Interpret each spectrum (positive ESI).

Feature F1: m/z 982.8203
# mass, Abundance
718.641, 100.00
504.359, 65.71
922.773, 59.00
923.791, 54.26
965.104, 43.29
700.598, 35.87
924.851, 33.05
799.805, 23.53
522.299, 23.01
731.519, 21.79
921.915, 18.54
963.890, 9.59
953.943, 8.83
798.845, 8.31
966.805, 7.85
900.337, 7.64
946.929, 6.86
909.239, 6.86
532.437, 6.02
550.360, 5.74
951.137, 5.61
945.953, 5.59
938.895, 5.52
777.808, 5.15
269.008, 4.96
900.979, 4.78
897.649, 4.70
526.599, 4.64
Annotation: Ion formula C58H113NO8P+; adduct and structure open. This ion alone may not settle the call. Estimated probability 0.94. Elutes at 27.1 min.
Annotated peaks: 718.641 C46H87O3P+• | 777.808 C52H105O3+ | 798.845 C55H108NO+ (loss of C3H5O7P) | 799.805 C51H108O3P+ (loss of C7H5NO5) | 922.773 C56H107O7P+•

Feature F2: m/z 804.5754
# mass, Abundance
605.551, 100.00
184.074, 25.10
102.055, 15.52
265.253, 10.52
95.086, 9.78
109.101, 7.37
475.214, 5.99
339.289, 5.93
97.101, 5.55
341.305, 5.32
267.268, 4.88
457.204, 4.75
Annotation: Ion C43H83NO10P+, likely [M+H]+ of C43H82NO10P; structure open. Estimated probability 0.96. Elutes at 19.4 min.
Candidates for C43H82NO10P [M+H]+, with the chance of each: CCCCCCCCC=CCCCCCCCC(=O)OC(COC(=O)CCCCCCCCCCCCCCCCC)COP(=O)(O)OCCNCC(=O)O: 30% | PT(18:0/18:1(9Z)), CCCCCCCCC=CCCCCCCCC(=O)OC(COC(=O)CCCCCCCCCCCCCCCCC)COP(=O)(O)OC(C)C(N)C(=O)O: 11% | CCCCCCCCC=CCCCCCCCC(=O)OC(COC(=O)CCCCCCCCCCCCCCCCC)COP(=O)(O)OCC(NC)C(=O)O: 3% | other: 56%
Annotated peaks: 95.086 C7H11+ | 97.101 C7H13+ | 102.055 C4H8NO2+ | 109.101 C8H13+ | 184.074 C5H15NO4P+ | 265.253 C18H33O+ | 267.268 C18H35O+ | 339.289 C21H39O3+ | 341.305 C21H41O3+ | 605.551 C39H73O4+ (loss of C4H10NO6P)

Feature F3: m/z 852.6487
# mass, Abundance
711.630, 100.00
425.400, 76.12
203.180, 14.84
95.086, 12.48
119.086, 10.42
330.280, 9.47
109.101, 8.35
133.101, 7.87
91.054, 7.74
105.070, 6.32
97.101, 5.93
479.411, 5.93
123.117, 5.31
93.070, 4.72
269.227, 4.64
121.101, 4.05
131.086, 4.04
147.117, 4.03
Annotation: phosphatidylethanolamine; PE 44:4; C49H90NO8P; [M+H]+. Elutes at 24.6 min.
Annotated peaks: 91.054 C7H7+ | 93.070 C7H9+ | 95.086 C7H11+ | 97.101 C7H13+ | 105.070 C8H9+ | 109.101 C8H13+ | 119.086 C9H11+ | 121.101 C9H13+ | 123.117 C9H15+ | 131.086 C10H11+ | 133.101 C10H13+ | 147.117 C11H15+ | 203.180 C15H23+ | 269.227 C20H29+ | 330.280 C22H36NO+ | 425.400 C27H53O3+ | 479.411 C30H55O4+ | 711.630 C47H83O4+ (loss of C2H8NO4P)

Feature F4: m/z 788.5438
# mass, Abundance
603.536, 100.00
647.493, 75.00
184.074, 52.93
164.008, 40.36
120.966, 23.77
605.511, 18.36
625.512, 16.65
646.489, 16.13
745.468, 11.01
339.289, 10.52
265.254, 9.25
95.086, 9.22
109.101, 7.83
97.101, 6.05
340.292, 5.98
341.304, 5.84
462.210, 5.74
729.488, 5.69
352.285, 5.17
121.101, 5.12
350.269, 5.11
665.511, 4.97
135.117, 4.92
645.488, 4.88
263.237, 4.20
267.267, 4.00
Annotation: Ion C42H79NO10P+, likely [M+H]+ of C42H78NO10P; structure open. Estimated probability 0.97. Elutes at 18.2 min.
Annotated peaks: 95.086 C7H11+ | 97.101 C7H13+ | 109.101 C8H13+ | 121.101 C9H13+ | 135.117 C10H15+ | 184.074 C5H15NO4P+ | 263.237 C18H31O+ | 265.254 C18H33O+ | 350.269 C21H36NO3+ | 352.285 C21H38NO3+ | 603.536 C39H71O4+ (loss of C3H8NO6P) | 645.488 C36H70O7P+ (loss of C6H9NO3) | 665.511 C36H74O8P+ (loss of C6H5NO2)

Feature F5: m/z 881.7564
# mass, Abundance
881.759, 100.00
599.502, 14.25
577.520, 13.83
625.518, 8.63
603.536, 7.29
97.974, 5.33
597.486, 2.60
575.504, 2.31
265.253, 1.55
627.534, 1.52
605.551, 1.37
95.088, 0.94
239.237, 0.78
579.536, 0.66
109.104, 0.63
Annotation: Ion C55H102NaO6+, likely [M+Na]+ of C55H102O6; structure open. Estimated probability 0.96. Elutes at 28.3 min.
Annotated peaks: 239.237 C16H31O+ | 265.253 C18H33O+ | 575.504 C37H67O4+ | 577.520 C37H69O4+ | 579.536 C37H71O4+ | 597.486 C37H66NaO4+ | 599.502 C37H68NaO4+ | 603.536 C39H71O4+ | 625.518 C39H70NaO4+ | 881.759 precursor

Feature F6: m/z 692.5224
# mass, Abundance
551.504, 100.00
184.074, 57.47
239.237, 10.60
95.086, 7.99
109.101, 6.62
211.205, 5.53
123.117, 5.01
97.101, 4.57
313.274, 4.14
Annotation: Ion formula C37H75NO8P+; adduct and structure open. Estimated probability 1.00. Elutes at 20.8 min.
Annotated peaks: 95.086 C7H11+ | 97.101 C7H13+ | 109.101 C8H13+ | 123.117 C9H15+ | 184.074 C5H15NO4P+ | 239.237 C16H31O+ | 313.274 C19H37O3+ | 551.504 C35H67O4+ (loss of C2H8NO4P)

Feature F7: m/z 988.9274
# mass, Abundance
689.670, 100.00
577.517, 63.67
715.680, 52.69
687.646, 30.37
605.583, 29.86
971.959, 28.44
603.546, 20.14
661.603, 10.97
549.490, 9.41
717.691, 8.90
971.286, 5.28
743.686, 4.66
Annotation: Ion formula C63H122NO6+; adduct and structure open. Estimated probability 1.00. Elutes at 29.9 min.
Annotated peaks: 549.490 C35H65O4+ | 661.603 C42H79NO4+• | 715.680 C44H91O6+

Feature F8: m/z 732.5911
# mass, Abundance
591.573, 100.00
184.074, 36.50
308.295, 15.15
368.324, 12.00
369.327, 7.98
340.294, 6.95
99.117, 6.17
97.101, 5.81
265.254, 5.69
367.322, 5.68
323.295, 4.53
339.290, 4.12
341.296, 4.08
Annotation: Ion formula C41H83NO7P+; adduct and structure open. Class: Glycerophospholipids. Estimated probability 1.00. Elutes at 23.3 min.
Annotated peaks: 97.101 C7H13+ | 99.117 C7H15+ | 184.074 C5H15NO4P+ | 265.254 C18H33O+ | 308.295 C20H38NO+ | 323.295 C21H39O2+ | 339.290 C21H39O3+ | 367.322 C23H43O3+ | 591.573 C39H75O3+ (loss of C2H8NO4P)

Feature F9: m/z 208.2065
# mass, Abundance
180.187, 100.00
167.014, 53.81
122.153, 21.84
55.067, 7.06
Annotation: Ion formula C14H26N+; adduct and structure open. Estimated probability 0.92. Elutes at 32.0 min.

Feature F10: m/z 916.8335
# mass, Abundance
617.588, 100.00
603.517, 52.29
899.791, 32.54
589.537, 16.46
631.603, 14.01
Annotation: Ion formula probably C58H110NO6+. Elutes at 28.4 min.
Annotated peaks: 617.588 C41H77O3+ | 631.603 C42H79O3+

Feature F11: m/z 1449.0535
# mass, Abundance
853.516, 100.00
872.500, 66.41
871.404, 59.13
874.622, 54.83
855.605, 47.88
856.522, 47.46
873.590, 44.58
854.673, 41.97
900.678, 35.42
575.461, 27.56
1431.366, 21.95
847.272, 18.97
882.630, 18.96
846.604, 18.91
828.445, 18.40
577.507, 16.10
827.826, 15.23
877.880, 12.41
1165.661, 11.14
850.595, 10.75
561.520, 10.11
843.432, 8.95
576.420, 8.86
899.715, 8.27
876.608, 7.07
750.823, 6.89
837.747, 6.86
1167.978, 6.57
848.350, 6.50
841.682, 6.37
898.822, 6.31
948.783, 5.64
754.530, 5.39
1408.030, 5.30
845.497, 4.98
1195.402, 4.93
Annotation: Unassigned. Elutes at 26.0 min.

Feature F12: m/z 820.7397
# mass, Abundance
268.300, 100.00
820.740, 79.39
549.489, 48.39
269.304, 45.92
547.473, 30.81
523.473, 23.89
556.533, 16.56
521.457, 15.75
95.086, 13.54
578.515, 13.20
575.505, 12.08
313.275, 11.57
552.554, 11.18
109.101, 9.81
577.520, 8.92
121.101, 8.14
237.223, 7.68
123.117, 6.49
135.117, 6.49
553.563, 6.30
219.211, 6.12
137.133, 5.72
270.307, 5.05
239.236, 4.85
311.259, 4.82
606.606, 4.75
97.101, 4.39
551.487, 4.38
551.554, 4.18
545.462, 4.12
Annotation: Ion formula C51H98NO6+; adduct and structure open. Class: Glycerolipids. Estimated probability 1.00. Elutes at 27.6 min.
Annotated peaks: 95.086 C7H11+ | 97.101 C7H13+ | 109.101 C8H13+ | 121.101 C9H13+ | 123.117 C9H15+ | 135.117 C10H15+ | 137.133 C10H17+ | 219.211 C16H27+ | 239.236 C16H31O+ | 268.300 C18H38N+ | 311.259 C19H35O3+ | 313.275 C19H37O3+ | 521.457 C33H61O4+ | 523.473 C33H63O4+ | 547.473 C35H63O4+ | 549.489 C35H65O4+ | 556.533 C34H70NO4+ | 575.505 C37H67O4+ | 577.520 C37H69O4+ | 578.515 C36H68NO4+ | 820.740 precursor

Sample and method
Source: Homo sapiens
MS platform: LTQ Orbitrap Velos
Run details: time: 48 h; strain: HEK293T; material: cells; treatment: viral protein orf9b plasmid
Title: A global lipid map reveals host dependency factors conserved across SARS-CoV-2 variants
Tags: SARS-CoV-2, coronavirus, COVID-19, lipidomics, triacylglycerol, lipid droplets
